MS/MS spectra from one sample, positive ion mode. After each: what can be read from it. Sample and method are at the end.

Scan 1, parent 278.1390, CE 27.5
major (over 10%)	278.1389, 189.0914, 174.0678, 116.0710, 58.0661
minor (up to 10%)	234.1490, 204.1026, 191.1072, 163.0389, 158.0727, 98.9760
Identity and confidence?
Ion formula C15H20NO4+; adduct and structure open. (p = 0.94).
Annotated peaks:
- 278.1389: precursor
- 234.1490: C14H20NO2+ loss of CO2
- 204.1026: C12H14NO2+ loss of C3H6O2
- 191.1072: C12H15O2+ loss of C3H5NO2
- 189.0914: C12H13O2+ loss of C3H7NO2
- 174.0678: C11H10O2+•
- 163.0389: C9H7O3+ loss of C6H13NO
- 116.0710: C5H10NO2+ loss of C10H10O2
- 58.0661: C3H8N+

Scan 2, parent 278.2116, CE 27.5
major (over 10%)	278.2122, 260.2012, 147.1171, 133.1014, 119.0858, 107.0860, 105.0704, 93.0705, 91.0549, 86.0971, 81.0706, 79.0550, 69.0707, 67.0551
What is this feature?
Ion formula C17H28NO2+; adduct and structure open. (p = 1.00).
Annotated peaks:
- 278.2122: precursor
- 260.2012: C17H26NO+ loss of H2O
- 147.1171: C11H15+ loss of C6H13NO2
- 133.1014: C10H13+ loss of C7H15NO2
- 119.0858: C9H11+ loss of C8H17NO2
- 107.0860: C8H11+ loss of C9H17NO2
- 105.0704: C8H9+ loss of C9H19NO2
- 93.0705: C7H9+ loss of C10H19NO2
- 91.0549: C7H7+ loss of C10H21NO2
- 86.0971: C5H12N+ loss of C12H16O2
- 81.0706: C6H9+ loss of C11H19NO2
- 79.0550: C6H7+ loss of C11H21NO2
- 69.0707: C5H9+
- 67.0551: C5H7+

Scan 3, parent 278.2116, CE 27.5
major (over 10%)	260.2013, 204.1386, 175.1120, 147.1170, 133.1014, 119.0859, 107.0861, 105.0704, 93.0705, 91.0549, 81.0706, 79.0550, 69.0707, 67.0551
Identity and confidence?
Likely formula C17H27NO2 ([M+H]+, ion C17H28NO2+). (p = 0.92).
Annotated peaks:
- 260.2013: C17H26NO+ loss of H2O
- 204.1386: C13H18NO+ loss of C4H10O
- 175.1120: C12H15O+ loss of C5H13NO
- 147.1170: C11H15+ loss of C6H13NO2
- 133.1014: C10H13+ loss of C7H15NO2
- 119.0859: C9H11+ loss of C8H17NO2
- 107.0861: C8H11+ loss of C9H17NO2
- 105.0704: C8H9+ loss of C9H19NO2
- 93.0705: C7H9+ loss of C10H19NO2
- 91.0549: C7H7+ loss of C10H21NO2
- 81.0706: C6H9+ loss of C11H19NO2
- 79.0550: C6H7+ loss of C11H21NO2
- 69.0707: C5H9+
- 67.0551: C5H7+

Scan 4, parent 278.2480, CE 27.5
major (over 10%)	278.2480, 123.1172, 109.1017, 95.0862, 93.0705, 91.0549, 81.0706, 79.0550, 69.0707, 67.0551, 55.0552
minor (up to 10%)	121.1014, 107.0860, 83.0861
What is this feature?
Ion formula C18H32NO+; adduct and structure open. (p = 0.98).
Annotated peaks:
- 278.2480: precursor
- 123.1172: C9H15+ loss of C9H17NO
- 121.1014: C9H13+ loss of C9H19NO
- 109.1017: C8H13+ loss of C10H19NO
- 107.0860: C8H11+ loss of C10H21NO
- 95.0862: C7H11+ loss of C11H21NO
- 93.0705: C7H9+ loss of C11H23NO
- 91.0549: C7H7+ loss of C11H25NO
- 83.0861: C6H11+ loss of C12H21NO
- 81.0706: C6H9+ loss of C12H23NO
- 79.0550: C6H7+ loss of C12H25NO
- 69.0707: C5H9+
- 67.0551: C5H7+
- 55.0552: C4H7+

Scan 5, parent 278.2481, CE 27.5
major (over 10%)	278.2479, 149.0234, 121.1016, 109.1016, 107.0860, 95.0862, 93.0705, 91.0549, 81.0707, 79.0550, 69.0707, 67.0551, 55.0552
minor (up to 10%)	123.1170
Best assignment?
Ion formula C18H32NO+; adduct and structure open. (p = 0.98).
Annotated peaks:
- 278.2479: precursor
- 123.1170: C9H15+ loss of C9H17NO
- 121.1016: C9H13+ loss of C9H19NO
- 109.1016: C8H13+ loss of C10H19NO
- 107.0860: C8H11+ loss of C10H21NO
- 95.0862: C7H11+ loss of C11H21NO
- 93.0705: C7H9+ loss of C11H23NO
- 91.0549: C7H7+ loss of C11H25NO
- 81.0707: C6H9+ loss of C12H23NO
- 79.0550: C6H7+ loss of C12H25NO
- 69.0707: C5H9+
- 67.0551: C5H7+
- 55.0552: C4H7+

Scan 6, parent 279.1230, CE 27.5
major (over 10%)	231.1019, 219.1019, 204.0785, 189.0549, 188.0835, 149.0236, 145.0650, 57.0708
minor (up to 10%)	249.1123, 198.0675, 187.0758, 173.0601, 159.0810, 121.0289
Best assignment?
Ion formula C15H19O5+; adduct and structure open. (p = 0.99).
Annotated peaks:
- 249.1123: C14H17O4+ loss of CH2O
- 231.1019: C14H15O3+ loss of CH4O2
- 219.1019: C13H15O3+ loss of C2H4O2
- 204.0785: C12H12O3+•
- 189.0549: C11H9O3+ loss of C4H10O2
- 188.0835: C12H12O2+•
- 187.0758: C12H11O2+ loss of C3H8O3
- 173.0601: C11H9O2+ loss of C4H10O3
- 159.0810: C11H11O+ loss of C4H8O4
- 149.0236: C8H5O3+ loss of C7H14O2
- 145.0650: C10H9O+ loss of C5H10O4
- 121.0289: C7H5O2+ loss of C8H14O3
- 57.0708: C4H9+

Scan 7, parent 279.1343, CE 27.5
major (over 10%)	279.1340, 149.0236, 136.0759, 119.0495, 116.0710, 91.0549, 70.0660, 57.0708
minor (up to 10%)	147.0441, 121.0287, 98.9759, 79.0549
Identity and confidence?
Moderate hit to tyrosyl-proline, NC(Cc1ccc(O)cc1)C(=O)N1CCCC1C(=O)O; C14H18N2O4 as [M+H]+. The formula is firmer than the structure.
Annotated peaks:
- 279.1340: precursor
- 149.0236: C8H5O3+ loss of C6H14N2O
- 147.0441: C9H7O2+ loss of C5H12N2O2
- 136.0759: C8H10NO+ loss of C6H9NO3
- 119.0495: C8H7O+ loss of C6H12N2O3
- 116.0710: C5H10NO2+ loss of C9H9NO2
- 91.0549: C7H7+ loss of C7H12N2O4
- 70.0660: C4H8N+

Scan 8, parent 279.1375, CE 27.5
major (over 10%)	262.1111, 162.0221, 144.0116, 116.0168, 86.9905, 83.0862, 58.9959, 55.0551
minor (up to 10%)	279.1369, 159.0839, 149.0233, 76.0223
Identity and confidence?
Ion formula C11H23N2O4S+; adduct and structure open. Class: Carboxylic acids and derivatives. (p = 0.99).
Annotated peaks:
- 279.1369: precursor
- 262.1111: C11H20NO4S+ loss of NH3
- 162.0221: C5H8NO3S+ loss of C6H15NO
- 159.0839: C8H15OS+ loss of C3H8N2O3
- 149.0233: C8H5O3+ loss of C3H18N2OS
- 144.0116: C5H6NO2S+ loss of C6H17NO2
- 116.0168: C4H6NOS+ loss of C7H17NO3
- 86.9905: C3H3OS+ loss of C8H20N2O3
- 83.0862: C6H11+ loss of C5H12N2O4S
- 76.0223: C2H6NS+
- 58.9959: C2H3S+
- 55.0551: C4H7+

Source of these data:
Species named by the depositors: Zanthoxylum armatum
Mass spectrometer: Q Exactive
Project: Reference metabolome of Zanthoxylum armatum, several tissues, redundant spectra removed
